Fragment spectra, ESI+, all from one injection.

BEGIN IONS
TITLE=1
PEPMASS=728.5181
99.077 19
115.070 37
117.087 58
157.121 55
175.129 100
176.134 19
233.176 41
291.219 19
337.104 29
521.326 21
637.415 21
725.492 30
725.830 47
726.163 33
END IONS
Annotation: Not annotated. Elutes at 619 s.

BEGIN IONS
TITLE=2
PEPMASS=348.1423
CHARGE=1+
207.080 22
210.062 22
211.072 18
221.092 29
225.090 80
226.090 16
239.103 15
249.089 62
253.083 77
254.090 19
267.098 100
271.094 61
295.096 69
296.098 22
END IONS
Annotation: Ion C18H22NO6+, likely [M+NH4]+ of C18H18O6; structure open. Estimated probability 0.95. Elutes at 244 s.
Peak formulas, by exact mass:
271.094 C16H15O4+ (loss of C2H7NO2)
267.098 C17H15O3+ (loss of CH7NO3)
254.090 C16H14O3+•
253.083 C16H13O3+ (loss of C2H9NO3)
249.089 C17H13O2+ (loss of CH9NO4)
239.103 C16H15O2+ (loss of C2H7NO4)
221.092 C16H13O+ (loss of C2H9NO5)
211.072 C14H11O2+ (loss of C4H11NO4)

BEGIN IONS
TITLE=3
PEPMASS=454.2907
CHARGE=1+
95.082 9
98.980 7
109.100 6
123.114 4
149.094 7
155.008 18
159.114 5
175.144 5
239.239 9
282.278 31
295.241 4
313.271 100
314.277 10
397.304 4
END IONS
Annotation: Fragments are those of a lysophosphatidylethanolamine. Mass fits LPE 16:0, C21H44NO7P, as [M+H]+. Elutes at 399 s.
Peak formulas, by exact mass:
313.271 C19H37O3+ (loss of C2H8NO4P)
159.114 C12H15+
155.008 C3H8O5P+
149.094 C10H13O+
109.100 C8H13+

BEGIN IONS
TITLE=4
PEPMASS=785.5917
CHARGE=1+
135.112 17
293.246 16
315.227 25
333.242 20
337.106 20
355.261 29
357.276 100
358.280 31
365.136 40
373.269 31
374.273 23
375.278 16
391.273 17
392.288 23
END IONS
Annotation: Composition C48H81O8+; not identified further. Estimated probability 0.91. Elutes at 346 s.
Peak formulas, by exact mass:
392.288 C24H40O4+•
373.269 C24H37O3+
365.136 C22H21O5+
357.276 C24H37O2+
355.261 C24H35O2+
315.227 C21H31O2+
293.246 C19H33O2+

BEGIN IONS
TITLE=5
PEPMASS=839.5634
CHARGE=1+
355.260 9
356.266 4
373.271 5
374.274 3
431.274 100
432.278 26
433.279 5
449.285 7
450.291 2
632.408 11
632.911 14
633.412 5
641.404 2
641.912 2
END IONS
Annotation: Composition C48H80NaO10+; not identified further. Estimated probability 1.00. Elutes at 301 s.
Peak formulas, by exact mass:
373.271 C24H37O3+
355.260 C24H35O2+

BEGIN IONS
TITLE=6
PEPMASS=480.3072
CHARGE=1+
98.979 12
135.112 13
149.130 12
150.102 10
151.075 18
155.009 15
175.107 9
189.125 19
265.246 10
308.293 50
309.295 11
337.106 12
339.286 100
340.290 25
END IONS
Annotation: Fragments are those of a lysophosphatidylethanolamine. Mass fits LPE 18:1, C23H46NO7P, as [M+H]+. Double-bond position and branching are not determined. Elutes at 408 s.
Peak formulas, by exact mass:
339.286 C21H39O3+ (loss of C2H8NO4P)
308.293 C20H38NO+ (loss of C3H9O6P)
189.125 C13H17O+
155.009 C3H8O5P+
151.075 C9H11O2+
149.130 C11H17+

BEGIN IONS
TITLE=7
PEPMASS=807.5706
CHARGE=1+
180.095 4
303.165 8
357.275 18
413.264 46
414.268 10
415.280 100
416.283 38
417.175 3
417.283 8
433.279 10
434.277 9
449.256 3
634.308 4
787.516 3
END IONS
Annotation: Composition C48H80NaO8+; not identified further. Estimated probability 1.00. Elutes at 339 s.
Peak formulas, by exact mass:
357.275 C24H37O2+

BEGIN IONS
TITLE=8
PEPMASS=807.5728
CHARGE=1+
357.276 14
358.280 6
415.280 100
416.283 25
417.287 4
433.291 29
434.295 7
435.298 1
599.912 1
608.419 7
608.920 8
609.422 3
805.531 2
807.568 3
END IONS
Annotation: Composition C48H80NaO8+; not identified further. Estimated probability 1.00. Elutes at 375 s.
Peak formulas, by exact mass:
807.568 C48H80NaO8+ precursor
433.291 C26H41O5+
357.276 C24H37O2+

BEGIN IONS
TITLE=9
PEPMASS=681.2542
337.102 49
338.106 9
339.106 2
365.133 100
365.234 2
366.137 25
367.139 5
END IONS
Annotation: No annotation. Elutes at 455 s.

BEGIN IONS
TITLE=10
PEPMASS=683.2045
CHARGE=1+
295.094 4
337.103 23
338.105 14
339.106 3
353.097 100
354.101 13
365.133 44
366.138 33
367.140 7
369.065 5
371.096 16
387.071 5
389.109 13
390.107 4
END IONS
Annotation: Composition C36H36NaO12+; not identified further. Estimated probability 0.94. Elutes at 246 s.
Peak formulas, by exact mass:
389.109 C25H18NaO3+
295.094 C18H15O4+

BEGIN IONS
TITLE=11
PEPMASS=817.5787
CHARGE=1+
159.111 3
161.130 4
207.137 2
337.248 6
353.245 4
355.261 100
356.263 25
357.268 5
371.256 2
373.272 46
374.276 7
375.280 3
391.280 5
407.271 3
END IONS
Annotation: Composition C48H81O10+; not identified further. Class: Steroids and steroid derivatives. Estimated probability 1.00. Elutes at 299 s.
Peak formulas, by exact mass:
391.280 C24H39O4+
373.272 C24H37O3+
355.261 C24H35O2+
353.245 C24H33O2+
337.248 C24H33O+

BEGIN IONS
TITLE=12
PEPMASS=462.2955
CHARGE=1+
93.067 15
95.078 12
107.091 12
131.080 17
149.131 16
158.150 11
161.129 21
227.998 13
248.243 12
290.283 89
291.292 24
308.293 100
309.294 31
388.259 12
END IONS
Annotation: Composition C23H45NO6P+; not identified further. Class: Glycerophospholipids. Estimated probability 0.91. Elutes at 395 s.
Peak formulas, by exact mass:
388.259 C20H39NO4P+ (loss of C3H6O2)
308.293 C20H38NO+ (loss of C3H7O5P)
290.283 C20H36N+ (loss of C3H9O6P)
149.131 C11H17+

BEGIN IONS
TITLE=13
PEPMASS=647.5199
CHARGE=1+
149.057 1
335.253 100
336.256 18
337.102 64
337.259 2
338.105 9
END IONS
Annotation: Composition C38H72NaO6+; not identified further. Estimated probability 0.94. Elutes at 522 s.

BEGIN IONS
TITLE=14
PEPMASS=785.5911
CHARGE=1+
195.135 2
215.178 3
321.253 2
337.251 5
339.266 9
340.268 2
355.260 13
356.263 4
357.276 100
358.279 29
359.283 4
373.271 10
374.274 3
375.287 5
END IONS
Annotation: Composition C48H81O8+; not identified further. Estimated probability 1.00. Elutes at 378 s.
Possible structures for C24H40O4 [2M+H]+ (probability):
30% Deoxycholic acid, CC(CCC(=O)O)C1CCC2C3CCC4CC(O)CCC4(C)C3CC(O)C12C
13% ChenoDeoxyCholic acid, CC(CCC(=O)O)C1CCC2C3C(O)CC4CC(O)CCC4(C)C3CCC12C
5% Hyodeoxycholic acid, CC(CCC(=O)O)C1CCC2C3CC(O)C4CC(O)CCC4(C)C3CCC12C
4% CC(CCC(=O)O)C1CCC2C3CCC4CC(O)CCC4(C)C3C(O)CC12C
3% 1beta,3alpha-Dihydroxy-5beta-cholan-24-oic Acid, CC(CCC(=O)O)C1CCC2C3CCC4CC(O)CC(O)C4(C)C3CCC12C
45% other
Peak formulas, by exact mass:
375.287 C24H39O3+
373.271 C24H37O3+
357.276 C24H37O2+
355.260 C24H35O2+
339.266 C24H35O+
337.251 C24H33O+

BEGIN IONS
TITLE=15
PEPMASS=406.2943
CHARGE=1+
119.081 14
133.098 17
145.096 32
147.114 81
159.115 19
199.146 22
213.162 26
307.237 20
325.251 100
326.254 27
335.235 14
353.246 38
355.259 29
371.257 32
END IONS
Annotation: Ion C24H40NO4+, likely [M+NH4]+ of C24H36O4; structure open. Estimated probability 0.91. Elutes at 362 s.
Possible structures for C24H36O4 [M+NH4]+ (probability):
45% 3,12-Diketocholanic acid, CC(CCC(=O)O)C1CCC2C3CCC4CC(=O)CCC4(C)C3CC(=O)C12C
7% 3,7-Diketocholanic acid, CC(CCC(=O)O)C1CCC2C3C(=O)CC4CC(=O)CCC4(C)C3CCC12C
48% other
Peak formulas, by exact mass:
353.246 C24H33O2+ (loss of 2 H2O + NH3)
335.235 C24H31O+ (loss of H9NO3)
325.251 C23H33O+ (loss of CH7NO3)
307.237 C23H31+ (loss of CH9NO4)
213.162 C16H21+ (loss of C8H19NO4)
199.146 C15H19+
159.115 C12H15+
147.114 C11H15+

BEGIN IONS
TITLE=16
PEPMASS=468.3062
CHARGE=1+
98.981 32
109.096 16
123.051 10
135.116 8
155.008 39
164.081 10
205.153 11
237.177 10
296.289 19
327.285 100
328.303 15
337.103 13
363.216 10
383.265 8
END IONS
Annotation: [M+H]+ of LPE 17:0, C22H46NO7P (rule-based lipid annotation). The spectrum gives chain length, not branching or attachment site. Elutes at 411 s.
Peak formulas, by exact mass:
327.285 C20H39O3+ (loss of C2H8NO4P)
296.289 C19H38NO+ (loss of C3H9O6P)
155.008 C3H8O5P+
135.116 C10H15+

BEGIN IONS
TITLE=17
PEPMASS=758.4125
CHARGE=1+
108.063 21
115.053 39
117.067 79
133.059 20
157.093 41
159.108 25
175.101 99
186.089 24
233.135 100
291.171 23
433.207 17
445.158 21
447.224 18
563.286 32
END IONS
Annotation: C41H51F3N9O2+ fits the precursor and fragments; [M+H]+ of C41H50F3N9O2. Structure not assigned. Elutes at 634 s.
Peak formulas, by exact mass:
175.101 C8H13F2N2+

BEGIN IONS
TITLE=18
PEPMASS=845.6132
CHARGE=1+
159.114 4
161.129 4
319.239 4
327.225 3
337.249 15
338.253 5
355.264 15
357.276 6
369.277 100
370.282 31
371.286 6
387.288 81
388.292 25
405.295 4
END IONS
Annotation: Composition C50H85O10+; not identified further. Class: Steroids and steroid derivatives. Estimated probability 0.99. Elutes at 345 s.
Possible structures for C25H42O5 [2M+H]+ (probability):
30% Cholic Acid, Methyl Ester, COC(=O)CCC(C)C1CCC2C3C(O)CC4CC(O)CCC4(C)C3CC(O)C12C
4% COC(=O)CCC(C)C1CC(O)C2C3C(O)CC4CC(O)CCC4(C)C3CCC12C
3% COC(=O)CCC(C)C1CCC2C3CCC4(O)CC(O)CCC4(C)C3CC(O)C12C
63% other
Peak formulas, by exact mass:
387.288 C25H39O3+
369.277 C25H37O2+
357.276 C24H37O2+
337.249 C24H33O+
159.114 C12H15+

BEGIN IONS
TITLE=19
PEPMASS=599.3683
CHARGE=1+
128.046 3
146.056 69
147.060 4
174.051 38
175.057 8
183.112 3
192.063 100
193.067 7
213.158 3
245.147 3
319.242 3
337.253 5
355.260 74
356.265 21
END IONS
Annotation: Ion C34H51N2O7+, likely [M+NH4]+ of C34H47NO7; structure open. Estimated probability 0.96. Elutes at 384 s.
Possible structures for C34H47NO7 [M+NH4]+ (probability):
15% CC(CCC(=O)O)C1CCC2C3C(O)CC4CC(OC(=O)CC5C(=O)Nc6ccccc65)CCC4(C)C3CC(O)C12C (in silico)
85% other
Peak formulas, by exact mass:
355.260 C24H35O2+
337.253 C17H37O6+
192.063 C10H10NO3+

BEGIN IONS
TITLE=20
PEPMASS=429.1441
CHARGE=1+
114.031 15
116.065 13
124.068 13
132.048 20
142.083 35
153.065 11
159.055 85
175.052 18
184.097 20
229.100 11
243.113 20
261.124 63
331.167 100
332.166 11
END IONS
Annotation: Ion C15H30N2O8PS+, likely [M+H]+ of C15H29N2O8PS; structure open. Estimated probability 0.90. Elutes at 208 s.
Possible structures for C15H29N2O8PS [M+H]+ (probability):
47% butanoyl-4'-phosphopantetheine, CCCC(=O)SCCNC(=O)CCNC(=O)C(O)C(C)(C)COP(=O)(O)O
53% other
Peak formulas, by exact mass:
331.167 C15H27N2O4S+ (loss of H3PO4)
261.124 C11H21N2O3S+ (loss of C4H9O5P)
184.097 C12H12N2+•
153.065 C5H14O3P+
114.031 CH9NO3P+

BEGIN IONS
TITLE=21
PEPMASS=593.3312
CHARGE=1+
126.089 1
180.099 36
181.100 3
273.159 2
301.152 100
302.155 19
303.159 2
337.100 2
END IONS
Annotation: Composition C33H45N4O6+; not identified further. Estimated probability 1.00. Elutes at 429 s.
Peak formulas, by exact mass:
301.152 C17H21N2O3+

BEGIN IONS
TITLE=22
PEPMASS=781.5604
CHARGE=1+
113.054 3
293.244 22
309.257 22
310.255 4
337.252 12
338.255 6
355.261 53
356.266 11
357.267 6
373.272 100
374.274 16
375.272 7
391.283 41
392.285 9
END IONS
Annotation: Composition C48H77O8+; not identified further. Estimated probability 0.94. Elutes at 357 s.
Peak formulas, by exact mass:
391.283 C24H39O4+
375.272 C20H39O6+
373.272 C24H37O3+
355.261 C24H35O2+
293.244 C19H33O2+

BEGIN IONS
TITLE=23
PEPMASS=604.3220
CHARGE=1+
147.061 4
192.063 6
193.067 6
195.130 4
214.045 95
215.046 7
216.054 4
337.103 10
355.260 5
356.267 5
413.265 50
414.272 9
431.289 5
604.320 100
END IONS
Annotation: Ion C34H47NNaO7+, likely [M+Na]+ of C34H47NO7; structure open. Class: Steroids and steroid derivatives. This ion alone may not settle the call. Estimated probability 0.91. Elutes at 383 s.
Peak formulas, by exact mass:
604.320 C34H47NNaO7+ precursor
413.265 C26H37O4+ (loss of C8H10NNaO3)
355.260 C24H35O2+
214.045 C10H9NNaO3+
192.063 C10H10NO3+

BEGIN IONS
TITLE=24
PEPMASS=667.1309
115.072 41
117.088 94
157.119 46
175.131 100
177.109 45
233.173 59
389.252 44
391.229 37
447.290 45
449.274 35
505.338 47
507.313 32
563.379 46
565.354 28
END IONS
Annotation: No confident match or formula. Elutes at 621 s.

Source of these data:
Organism or sample type: Mus musculus
Instrument: maXis
Sample metadata: strain: C57BL/6NHsd; material: feces
Dataset: Letrozole Treated Mice Fecal Metabolome
MassIVE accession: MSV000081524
